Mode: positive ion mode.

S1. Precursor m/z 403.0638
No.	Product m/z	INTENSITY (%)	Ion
1	103.0154	8	C5H4NaO+
2	147.0049	4	C6H4NaO3+
3	177.0506	4	C8H10NaO3+
4	199.0368	6	C10H8NaO3+
5	209.0053	17	C7H6NaO6+
6	217.0473	64
7	227.0162	28	C7H8NaO7+
8	363.0208	2
9	403.0634	100	precursor
Best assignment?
Likely formula C17H16O10 ([M+Na]+, ion C17H16NaO10+). Confidence 0.97. Elutes at 1.5 min.

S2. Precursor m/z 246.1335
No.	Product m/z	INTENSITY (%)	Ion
1	41.0382	10	C3H5+
2	43.0175	26	C2H3O+
3	44.0112	13
4	55.0549	20	C4H7+
5	71.0130	11	C3H3O2+
6	72.0147	11
7	79.0536	45	C6H7+
8	83.0482	22	C5H7O+
9	84.0446	100	C4H6NO+
10	95.0728	20
11	96.0812	68	C6H10N+
12	96.1163	3
13	98.0473	20
14	102.0543	21	C4H8NO2+
15	106.0648	14	C7H8N+
16	116.0697	11	C5H10NO2+
Annotation?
Likely formula C11H19NO5 ([M+H]+, ion C11H20NO5+). Confidence 0.95. Elutes at 0.6 min.

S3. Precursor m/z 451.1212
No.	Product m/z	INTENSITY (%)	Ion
1	85.0268	2	C2H6NaO2+
2	169.0100	2
3	203.0671	4	C10H12NaO3+
4	227.0520	7	C8H12NaO6+
5	245.0789	2
6	264.0822	2
7	271.0420	6	C9H12NaO8+
8	289.1397	2
9	317.1004	2
10	339.2862	2
11	347.1083	2
12	365.1224	8	C18H21O8+ (loss of CH3NaO3)
13	366.0902	12	C15H19NaO9+•
14	389.1190	4	C18H22NaO8+ (loss of CH2O3)
15	391.1731	3
16	407.1309	59	C18H24NaO9+ (loss of CO2)
17	408.1376	3
18	451.1204	100	precursor
What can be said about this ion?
Likely formula C19H24O11 ([M+Na]+, ion C19H24NaO11+). Likely class: Organooxygen compounds. Confidence 0.92. Elutes at 1.5 min.

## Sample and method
Species: Thapsia garganica
Preparation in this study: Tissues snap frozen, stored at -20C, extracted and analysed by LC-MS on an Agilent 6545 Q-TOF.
Dataset: Thapsia Chemical Defense
Repository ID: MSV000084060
